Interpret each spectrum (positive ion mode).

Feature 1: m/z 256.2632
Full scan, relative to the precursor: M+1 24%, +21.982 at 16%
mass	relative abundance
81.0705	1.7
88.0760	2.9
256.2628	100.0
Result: Ion formula C16H34NO+; adduct and structure open. Confidence 1.00. RT = 20.6 min Energy setting: 25.
Annotated peaks: m/z 256.2628 precursor; m/z 88.0760 C4H10NO+; m/z 81.0705 C6H9+
Chance of each structure for C16H33NO [M+H]+: 0.14 Palmitamide, CCCCCCCCCCCCCCCC(N)=O; 0.86 not listed

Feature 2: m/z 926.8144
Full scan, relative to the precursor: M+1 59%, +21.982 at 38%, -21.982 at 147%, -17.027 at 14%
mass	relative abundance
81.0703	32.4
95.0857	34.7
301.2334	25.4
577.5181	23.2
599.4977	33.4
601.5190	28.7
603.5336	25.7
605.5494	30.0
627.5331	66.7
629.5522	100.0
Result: [M+NH4]+ of TG 56:5, C59H104O6 (rule-based lipid annotation). Only the total of carbons and double bonds is known. RT = 20.6 min Energy setting: 25.
Annotated peaks: m/z 629.5522 C41H73O4+; m/z 627.5331 C41H71O4+; m/z 605.5494 C39H73O4+; m/z 603.5336 C39H71O4+; m/z 601.5190 C39H69O4+; m/z 577.5181 C37H69O4+; m/z 95.0857 C7H11+; m/z 81.0703 C6H9+

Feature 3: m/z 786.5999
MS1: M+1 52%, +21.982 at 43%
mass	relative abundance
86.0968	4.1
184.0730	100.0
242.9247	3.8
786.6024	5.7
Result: PC 36:2, C44H84NO8P, [M+H]+; phosphatidylcholine by its class-specific fragments. RT = 20.6 min Energy setting: 25.
Annotated peaks: m/z 786.6024 precursor; m/z 184.0730 C5H15NO4P+; m/z 86.0968 C5H12N+

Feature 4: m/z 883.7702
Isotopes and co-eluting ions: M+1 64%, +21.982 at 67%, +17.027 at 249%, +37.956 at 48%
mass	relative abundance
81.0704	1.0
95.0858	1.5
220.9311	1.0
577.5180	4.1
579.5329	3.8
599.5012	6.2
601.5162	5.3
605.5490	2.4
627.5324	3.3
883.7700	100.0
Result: C55H104NaO6+; most likely C55H104O6 as [M+Na]+. No structure assigned. Class: Glycerolipids. Confidence 0.97. RT = 20.6 min Energy setting: 25.
Annotated peaks: m/z 883.7700 precursor; m/z 627.5324 C39H72NaO4+; m/z 601.5162 C37H70NaO4+; m/z 599.5012 C37H68NaO4+; m/z 95.0858 C7H11+; m/z 81.0704 C6H9+

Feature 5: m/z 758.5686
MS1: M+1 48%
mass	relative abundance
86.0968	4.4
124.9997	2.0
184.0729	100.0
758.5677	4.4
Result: Lipid PC 34:2 (C42H80NO8P, [M+H]+); chains and positions are not fixed. Confidence 0.99. RT = 20.6 min Energy setting: 25.
Annotated peaks: m/z 758.5677 precursor; m/z 184.0729 C5H15NO4P+; m/z 86.0968 C5H12N+

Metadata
Species: Mus musculus
Instrument: Thermo Q Exactive Plus Orbitrap
Treatment: 24 h fasting, no NAC
Material: liver
Method: positive mode, reversed phase C18
Genotype: wild type
Sample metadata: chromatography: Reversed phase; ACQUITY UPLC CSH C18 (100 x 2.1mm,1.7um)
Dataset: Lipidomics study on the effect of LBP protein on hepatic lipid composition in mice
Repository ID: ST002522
